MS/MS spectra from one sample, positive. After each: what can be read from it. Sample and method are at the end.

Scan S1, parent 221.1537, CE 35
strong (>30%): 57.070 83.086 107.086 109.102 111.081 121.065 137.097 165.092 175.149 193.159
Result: The ion is C14H21O2+. It comes off at 2 s.
Peak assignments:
  m/z 193.159 C13H21O+
  m/z 175.149 C13H19+
  m/z 165.092 C10H13O2+
  m/z 137.097 C9H13O+
  m/z 121.065 C8H9O+
  m/z 111.081 C7H11O+
  m/z 109.102 C8H13+
  m/z 107.086 C8H11+
  m/z 83.086 C6H11+
  m/z 57.070 C4H9+

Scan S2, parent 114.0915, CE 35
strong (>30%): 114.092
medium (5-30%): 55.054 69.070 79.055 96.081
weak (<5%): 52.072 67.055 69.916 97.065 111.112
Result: The ion is C6H12NO+. It comes off at 2 s.
Peak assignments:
  m/z 114.092 C6H12NO+ precursor
  m/z 97.065 C6H9O+
  m/z 96.081 C6H10N+
  m/z 79.055 C6H7+
  m/z 69.070 C5H9+
  m/z 67.055 C5H7+
  m/z 55.054 C4H7+

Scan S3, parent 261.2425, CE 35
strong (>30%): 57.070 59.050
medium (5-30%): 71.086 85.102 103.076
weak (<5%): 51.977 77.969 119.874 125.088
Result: Likely formula C15H32O3 ([M+H]+, ion C15H33O3+). It comes off at 2 s.
Peak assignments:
  m/z 103.076 C5H11O2+
  m/z 85.102 C6H13+
  m/z 71.086 C5H11+
  m/z 59.050 C3H7O+
  m/z 57.070 C4H9+
Candidates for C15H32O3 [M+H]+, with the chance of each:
  1-[2-(2-methoxyethoxy)ethoxy]decane, CCCCCCCCCCOCCOCCOC: 0.45
  other: 0.55

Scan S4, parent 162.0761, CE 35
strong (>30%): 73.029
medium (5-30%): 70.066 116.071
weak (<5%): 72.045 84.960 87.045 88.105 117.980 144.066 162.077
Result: The ion is C6H12NO4+. It comes off at 2 s.
Peak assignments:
  m/z 162.077 C6H12NO4+ precursor
  m/z 116.071 C5H10NO2+
  m/z 73.029 C3H5O2+
  m/z 70.066 C4H8N+

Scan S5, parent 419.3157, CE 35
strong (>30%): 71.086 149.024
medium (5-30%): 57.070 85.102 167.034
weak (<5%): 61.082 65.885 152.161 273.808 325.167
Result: Ion C26H43O4+; neutral C26H42O4, RDBE 6; structure open. It comes off at 2 s.
Peak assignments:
  m/z 167.034 C8H7O4+
  m/z 149.024 C8H5O3+
  m/z 85.102 C6H13+
  m/z 71.086 C5H11+
  m/z 57.070 C4H9+

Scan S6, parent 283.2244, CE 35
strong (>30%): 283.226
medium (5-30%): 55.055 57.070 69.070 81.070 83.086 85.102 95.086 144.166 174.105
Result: Likely formula C15H32O3 ([M+Na]+, ion C15H32NaO3+). Another ion of the same compound would help confirm this. It comes off at 5 s.
Peak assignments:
  m/z 283.226 C15H32NaO3+ precursor
  m/z 95.086 C7H11+
  m/z 85.102 C6H13+
  m/z 83.086 C6H11+
  m/z 81.070 C6H9+
  m/z 69.070 C5H9+
  m/z 57.070 C4H9+
  m/z 55.055 C4H7+

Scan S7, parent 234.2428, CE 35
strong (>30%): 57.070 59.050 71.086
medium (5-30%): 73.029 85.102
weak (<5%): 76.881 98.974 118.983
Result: Likely formula C13H28O2 ([M+NH4]+, ion C13H32NO2+). It comes off at 5 s.
Peak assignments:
  m/z 85.102 C6H13+
  m/z 71.086 C5H11+
  m/z 59.050 C3H7O+
  m/z 57.070 C4H9+

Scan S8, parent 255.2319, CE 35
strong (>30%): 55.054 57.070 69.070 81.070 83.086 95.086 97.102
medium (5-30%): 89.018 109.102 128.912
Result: The ion is C16H31O2+. It comes off at 5 s.
Peak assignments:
  m/z 109.102 C8H13+
  m/z 97.102 C7H13+
  m/z 95.086 C7H11+
  m/z 83.086 C6H11+
  m/z 81.070 C6H9+
  m/z 69.070 C5H9+
  m/z 57.070 C4H9+
  m/z 55.054 C4H7+

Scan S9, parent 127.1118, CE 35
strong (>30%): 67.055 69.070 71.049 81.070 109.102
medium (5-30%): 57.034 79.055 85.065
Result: Likely formula C8H14O ([M+H]+, ion C8H15O+). It comes off at 6 s.
Peak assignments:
  m/z 109.102 C8H13+
  m/z 85.065 C5H9O+
  m/z 81.070 C6H9+
  m/z 79.055 C6H7+
  m/z 71.049 C4H7O+
  m/z 69.070 C5H9+
  m/z 67.055 C5H7+
  m/z 57.034 C3H5O+

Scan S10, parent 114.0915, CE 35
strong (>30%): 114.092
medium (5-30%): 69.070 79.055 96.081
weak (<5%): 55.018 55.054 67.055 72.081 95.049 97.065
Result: The ion is C6H12NO+. It comes off at 7 s.
Peak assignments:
  m/z 114.092 C6H12NO+ precursor
  m/z 97.065 C6H9O+
  m/z 96.081 C6H10N+
  m/z 79.055 C6H7+
  m/z 72.081 C4H10N+
  m/z 69.070 C5H9+
  m/z 67.055 C5H7+
  m/z 55.054 C4H7+
  m/z 55.018 C3H3O+

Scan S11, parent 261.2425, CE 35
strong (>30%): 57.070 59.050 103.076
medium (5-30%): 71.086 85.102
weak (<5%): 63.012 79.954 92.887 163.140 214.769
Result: Likely formula C15H32O3 ([M+H]+, ion C15H33O3+). It comes off at 7 s.
Peak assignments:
  m/z 103.076 C5H11O2+
  m/z 85.102 C6H13+
  m/z 71.086 C5H11+
  m/z 59.050 C3H7O+
  m/z 57.070 C4H9+
Candidates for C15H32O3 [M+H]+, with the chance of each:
  1-[2-(2-methoxyethoxy)ethoxy]decane, CCCCCCCCCCOCCOCCOC: 0.45
  other: 0.55

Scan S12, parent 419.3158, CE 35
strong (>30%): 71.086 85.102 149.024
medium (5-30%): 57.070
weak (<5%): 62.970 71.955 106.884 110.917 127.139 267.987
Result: Level 4: C26H42O4 | [M+H]+. It comes off at 7 s.
Peak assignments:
  m/z 149.024 C8H5O3+
  m/z 85.102 C6H13+
  m/z 71.086 C5H11+
  m/z 57.070 C4H9+

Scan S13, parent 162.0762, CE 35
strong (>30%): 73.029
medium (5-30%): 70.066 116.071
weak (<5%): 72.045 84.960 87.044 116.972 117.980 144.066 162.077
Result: The ion is C6H12NO4+. It comes off at 7 s.
Peak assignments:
  m/z 162.077 C6H12NO4+ precursor
  m/z 116.071 C5H10NO2+
  m/z 73.029 C3H5O2+
  m/z 70.066 C4H8N+

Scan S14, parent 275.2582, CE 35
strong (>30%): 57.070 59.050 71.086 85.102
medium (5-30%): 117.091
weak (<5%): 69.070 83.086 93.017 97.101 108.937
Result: Likely formula C16H34O3 ([M+H]+, ion C16H35O3+). It comes off at 8 s.
Peak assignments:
  m/z 117.091 C6H13O2+
  m/z 85.102 C6H13+
  m/z 71.086 C5H11+
  m/z 59.050 C3H7O+
  m/z 57.070 C4H9+
Candidates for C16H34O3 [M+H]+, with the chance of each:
  1-(1-decoxypropan-2-yloxy)propan-2-ol, CCCCCCCCCCOCC(C)OCC(C)O: 0.11
  CC(C)CCCC(C)CCOCC(C)OCC(C)O (in silico): 0.08
  other: 0.81

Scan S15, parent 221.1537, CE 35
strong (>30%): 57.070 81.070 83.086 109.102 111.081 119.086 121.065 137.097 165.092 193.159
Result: The ion is C14H21O2+. It comes off at 8 s.
Peak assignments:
  m/z 193.159 C13H21O+
  m/z 165.092 C10H13O2+
  m/z 137.097 C9H13O+
  m/z 121.065 C8H9O+
  m/z 119.086 C9H11+
  m/z 111.081 C7H11O+
  m/z 109.102 C8H13+
  m/z 83.086 C6H11+
  m/z 81.070 C6H9+
  m/z 57.070 C4H9+

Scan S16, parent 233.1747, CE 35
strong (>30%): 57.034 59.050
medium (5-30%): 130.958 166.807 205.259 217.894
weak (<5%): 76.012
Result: The ion is C12H25O4+. It comes off at 9 s.
Peak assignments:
  m/z 59.050 C3H7O+
  m/z 57.034 C3H5O+
Candidates, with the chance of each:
  Tetrapropylene glycol, CC(O)COC(C)COC(C)COC(C)CO as [M+H-H2O]+: 0.06
  3-[3-(3-prop-2-enoxypropoxy)propoxy]propan-1-ol, C=CCOCCCOCCCOCCCO as [M+H]+: 0.05
  CC=COC(C)COCC(C)OCC(C)O as [M+H]+ (in silico): 0.03
  other: 0.86

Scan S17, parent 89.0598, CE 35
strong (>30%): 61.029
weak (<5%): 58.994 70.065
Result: The ion is C4H9O2+. It comes off at 9 s.
Peak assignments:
  m/z 61.029 C2H5O2+

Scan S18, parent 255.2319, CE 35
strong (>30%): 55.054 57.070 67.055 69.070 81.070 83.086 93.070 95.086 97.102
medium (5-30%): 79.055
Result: The ion is C16H31O2+. It comes off at 11 s.
Peak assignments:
  m/z 97.102 C7H13+
  m/z 95.086 C7H11+
  m/z 93.070 C7H9+
  m/z 83.086 C6H11+
  m/z 81.070 C6H9+
  m/z 79.055 C6H7+
  m/z 69.070 C5H9+
  m/z 67.055 C5H7+
  m/z 57.070 C4H9+
  m/z 55.054 C4H7+

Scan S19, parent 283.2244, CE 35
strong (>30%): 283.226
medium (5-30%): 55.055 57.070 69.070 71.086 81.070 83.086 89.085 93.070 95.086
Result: Likely formula C15H32O3 ([M+Na]+, ion C15H32NaO3+). Likely class: Organooxygen compounds. Another ion of the same compound would help confirm this. It comes off at 11 s.
Peak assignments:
  m/z 283.226 C15H32NaO3+ precursor
  m/z 95.086 C7H11+
  m/z 93.070 C7H9+
  m/z 83.086 C6H11+
  m/z 81.070 C6H9+
  m/z 71.086 C5H11+
  m/z 69.070 C5H9+
  m/z 57.070 C4H9+
  m/z 55.055 C4H7+

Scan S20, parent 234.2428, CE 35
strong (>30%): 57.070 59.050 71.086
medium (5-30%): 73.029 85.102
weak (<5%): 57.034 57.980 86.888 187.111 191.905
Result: Likely formula C13H28O2 ([M+NH4]+, ion C13H32NO2+). Likely class: Organooxygen compounds. It comes off at 11 s.
Peak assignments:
  m/z 85.102 C6H13+
  m/z 71.086 C5H11+
  m/z 59.050 C3H7O+
  m/z 57.070 C4H9+
  m/z 57.034 C3H5O+

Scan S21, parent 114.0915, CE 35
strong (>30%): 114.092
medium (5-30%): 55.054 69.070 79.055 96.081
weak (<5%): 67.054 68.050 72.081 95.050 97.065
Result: The ion is C6H12NO+. It comes off at 12 s.
Peak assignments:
  m/z 114.092 C6H12NO+ precursor
  m/z 97.065 C6H9O+
  m/z 96.081 C6H10N+
  m/z 79.055 C6H7+
  m/z 72.081 C4H10N+
  m/z 69.070 C5H9+
  m/z 68.050 C4H6N+
  m/z 67.054 C5H7+
  m/z 55.054 C4H7+

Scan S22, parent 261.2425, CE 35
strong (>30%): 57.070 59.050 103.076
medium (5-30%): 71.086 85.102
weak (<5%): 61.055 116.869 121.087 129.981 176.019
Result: Likely formula C15H32O3 ([M+H]+, ion C15H33O3+). It comes off at 12 s.
Peak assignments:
  m/z 103.076 C5H11O2+
  m/z 85.102 C6H13+
  m/z 71.086 C5H11+
  m/z 59.050 C3H7O+
  m/z 57.070 C4H9+
Candidates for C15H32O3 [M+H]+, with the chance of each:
  1-[2-(2-methoxyethoxy)ethoxy]decane, CCCCCCCCCCOCCOCCOC: 0.45
  other: 0.55

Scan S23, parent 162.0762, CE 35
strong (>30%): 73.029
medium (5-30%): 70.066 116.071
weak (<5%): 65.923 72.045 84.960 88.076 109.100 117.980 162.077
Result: The ion is C6H12NO4+. It comes off at 13 s.
Peak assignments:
  m/z 162.077 C6H12NO4+ precursor
  m/z 116.071 C5H10NO2+
  m/z 73.029 C3H5O2+
  m/z 70.066 C4H8N+

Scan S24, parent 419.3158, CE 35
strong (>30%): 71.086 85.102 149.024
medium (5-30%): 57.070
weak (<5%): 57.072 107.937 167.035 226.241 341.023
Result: Level 4: C26H42O4 | [M+H]+. It comes off at 13 s.
Peak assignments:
  m/z 167.035 C8H7O4+
  m/z 149.024 C8H5O3+
  m/z 85.102 C6H13+
  m/z 71.086 C5H11+
  m/z 57.070 C4H9+

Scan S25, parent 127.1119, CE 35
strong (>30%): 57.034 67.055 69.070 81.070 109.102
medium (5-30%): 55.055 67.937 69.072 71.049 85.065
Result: Likely formula C8H14O ([M+H]+, ion C8H15O+). It comes off at 13 s.
Peak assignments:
  m/z 109.102 C8H13+
  m/z 85.065 C5H9O+
  m/z 81.070 C6H9+
  m/z 71.049 C4H7O+
  m/z 69.070 C5H9+
  m/z 67.055 C5H7+
  m/z 57.034 C3H5O+
  m/z 55.055 C4H7+

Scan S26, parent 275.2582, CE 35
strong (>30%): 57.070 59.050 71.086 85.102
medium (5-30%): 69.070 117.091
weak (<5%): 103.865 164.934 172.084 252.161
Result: Likely formula C16H34O3 ([M+H]+, ion C16H35O3+). It comes off at 13 s.
Peak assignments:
  m/z 117.091 C6H13O2+
  m/z 85.102 C6H13+
  m/z 71.086 C5H11+
  m/z 69.070 C5H9+
  m/z 59.050 C3H7O+
  m/z 57.070 C4H9+
Candidates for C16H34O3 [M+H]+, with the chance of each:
  1-(1-decoxypropan-2-yloxy)propan-2-ol, CCCCCCCCCCOCC(C)OCC(C)O: 0.11
  CC(C)CCCC(C)CCOCC(C)OCC(C)O (in silico): 0.08
  other: 0.81

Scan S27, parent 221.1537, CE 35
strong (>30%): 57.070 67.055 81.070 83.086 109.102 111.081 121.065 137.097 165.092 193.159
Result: The ion is C14H21O2+. It comes off at 14 s.
Peak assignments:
  m/z 193.159 C13H21O+
  m/z 165.092 C10H13O2+
  m/z 137.097 C9H13O+
  m/z 121.065 C8H9O+
  m/z 111.081 C7H11O+
  m/z 109.102 C8H13+
  m/z 83.086 C6H11+
  m/z 81.070 C6H9+
  m/z 67.055 C5H7+
  m/z 57.070 C4H9+

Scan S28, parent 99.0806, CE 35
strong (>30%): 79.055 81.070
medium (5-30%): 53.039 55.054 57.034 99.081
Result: Likely formula C6H10O ([M+H]+, ion C6H11O+). It comes off at 14 s.
Peak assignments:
  m/z 99.081 C6H11O+ precursor
  m/z 81.070 C6H9+
  m/z 57.034 C3H5O+
  m/z 55.054 C4H7+
  m/z 53.039 C4H5+
Candidates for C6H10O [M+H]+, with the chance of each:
  Cyclohexanone, O=C1CCCCC1: 0.22
  3-methylcyclopentanone, CC1CCC(=O)C1: 0.08
  4-hexen-3-one, CC=CC(=O)CC: 0.07
  other: 0.63

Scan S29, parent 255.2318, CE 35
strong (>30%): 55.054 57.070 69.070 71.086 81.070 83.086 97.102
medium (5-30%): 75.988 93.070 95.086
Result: The ion is C16H31O2+. It comes off at 16 s.
Peak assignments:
  m/z 97.102 C7H13+
  m/z 95.086 C7H11+
  m/z 93.070 C7H9+
  m/z 83.086 C6H11+
  m/z 81.070 C6H9+
  m/z 71.086 C5H11+
  m/z 69.070 C5H9+
  m/z 57.070 C4H9+
  m/z 55.054 C4H7+

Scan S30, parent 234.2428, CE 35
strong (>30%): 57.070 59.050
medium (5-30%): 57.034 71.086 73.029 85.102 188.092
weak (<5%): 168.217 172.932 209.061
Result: Likely formula C13H28O2 ([M+NH4]+, ion C13H32NO2+). It comes off at 16 s.
Peak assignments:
  m/z 85.102 C6H13+
  m/z 71.086 C5H11+
  m/z 59.050 C3H7O+
  m/z 57.070 C4H9+
  m/z 57.034 C3H5O+

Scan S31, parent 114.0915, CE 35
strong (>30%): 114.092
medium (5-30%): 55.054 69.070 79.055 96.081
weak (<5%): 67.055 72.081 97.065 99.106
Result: The ion is C6H12NO+. It comes off at 17 s.
Peak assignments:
  m/z 114.092 C6H12NO+ precursor
  m/z 97.065 C6H9O+
  m/z 96.081 C6H10N+
  m/z 79.055 C6H7+
  m/z 72.081 C4H10N+
  m/z 69.070 C5H9+
  m/z 67.055 C5H7+
  m/z 55.054 C4H7+

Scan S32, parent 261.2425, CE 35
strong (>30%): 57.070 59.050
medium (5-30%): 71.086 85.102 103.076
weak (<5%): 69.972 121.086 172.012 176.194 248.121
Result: Likely formula C15H32O3 ([M+H]+, ion C15H33O3+). It comes off at 17 s.
Peak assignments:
  m/z 103.076 C5H11O2+
  m/z 85.102 C6H13+
  m/z 71.086 C5H11+
  m/z 59.050 C3H7O+
  m/z 57.070 C4H9+
Candidates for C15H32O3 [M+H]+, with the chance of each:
  1-[2-(2-methoxyethoxy)ethoxy]decane, CCCCCCCCCCOCCOCCOC: 0.45
  other: 0.55

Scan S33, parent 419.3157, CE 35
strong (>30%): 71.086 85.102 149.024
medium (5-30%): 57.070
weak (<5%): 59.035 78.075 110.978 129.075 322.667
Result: Formula only (level 4): C26H42O4, [M+H]+. It comes off at 18 s.
Peak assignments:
  m/z 149.024 C8H5O3+
  m/z 85.102 C6H13+
  m/z 71.086 C5H11+
  m/z 57.070 C4H9+

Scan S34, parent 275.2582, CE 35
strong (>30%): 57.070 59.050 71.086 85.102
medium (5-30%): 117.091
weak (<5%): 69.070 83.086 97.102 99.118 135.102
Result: Likely formula C16H34O3 ([M+H]+, ion C16H35O3+). It comes off at 19 s.
Peak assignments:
  m/z 117.091 C6H13O2+
  m/z 85.102 C6H13+
  m/z 71.086 C5H11+
  m/z 69.070 C5H9+
  m/z 59.050 C3H7O+
  m/z 57.070 C4H9+
Candidates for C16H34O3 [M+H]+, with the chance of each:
  1-(1-decoxypropan-2-yloxy)propan-2-ol, CCCCCCCCCCOCC(C)OCC(C)O: 0.11
  CC(C)CCCC(C)CCOCC(C)OCC(C)O (in silico): 0.08
  other: 0.81

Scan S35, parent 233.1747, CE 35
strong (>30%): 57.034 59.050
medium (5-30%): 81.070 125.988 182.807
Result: The ion is C12H25O4+. It comes off at 19 s.
Peak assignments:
  m/z 81.070 C6H9+
  m/z 59.050 C3H7O+
  m/z 57.034 C3H5O+
Candidates, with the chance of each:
  C=CCOCC(C)OCC(C)OCC(C)O as [M+H]+: 0.05
  Tetrapropylene glycol, CC(O)COC(C)COC(C)COC(C)CO as [M+H-H2O]+: 0.05
  other: 0.90

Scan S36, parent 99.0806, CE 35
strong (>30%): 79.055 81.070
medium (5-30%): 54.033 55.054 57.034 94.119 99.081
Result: Likely formula C6H10O ([M+H]+, ion C6H11O+). It comes off at 20 s.
Peak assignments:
  m/z 99.081 C6H11O+ precursor
  m/z 81.070 C6H9+
  m/z 57.034 C3H5O+
  m/z 55.054 C4H7+
Candidates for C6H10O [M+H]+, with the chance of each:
  Cyclohexanone, O=C1CCCCC1: 0.21
  3-methylcyclopentanone, CC1CCC(=O)C1: 0.08
  4-hexen-3-one, CC=CC(=O)CC: 0.07
  other: 0.64

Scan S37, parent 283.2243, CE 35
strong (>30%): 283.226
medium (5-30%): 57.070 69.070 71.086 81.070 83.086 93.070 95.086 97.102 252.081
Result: Likely formula C15H32O3 ([M+Na]+, ion C15H32NaO3+). Likely class: Organooxygen compounds. Another ion of the same compound would help confirm this. It comes off at 21 s.
Peak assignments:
  m/z 283.226 C15H32NaO3+ precursor
  m/z 97.102 C7H13+
  m/z 95.086 C7H11+
  m/z 93.070 C7H9+
  m/z 83.086 C6H11+
  m/z 81.070 C6H9+
  m/z 71.086 C5H11+
  m/z 69.070 C5H9+
  m/z 57.070 C4H9+

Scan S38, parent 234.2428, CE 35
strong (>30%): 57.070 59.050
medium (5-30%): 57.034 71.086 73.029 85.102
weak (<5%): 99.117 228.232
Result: Likely formula C13H28O2 ([M+NH4]+, ion C13H32NO2+). Likely class: Organooxygen compounds. It comes off at 22 s.
Peak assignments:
  m/z 99.117 C7H15+
  m/z 85.102 C6H13+
  m/z 71.086 C5H11+
  m/z 59.050 C3H7O+
  m/z 57.070 C4H9+
  m/z 57.034 C3H5O+

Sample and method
Source: Vibrio cholerae
Mass spectrometer: Thermo Fusion Orbitrap
Strain: N16961 background
Method: rp pos
Material: bacterial cells
Sample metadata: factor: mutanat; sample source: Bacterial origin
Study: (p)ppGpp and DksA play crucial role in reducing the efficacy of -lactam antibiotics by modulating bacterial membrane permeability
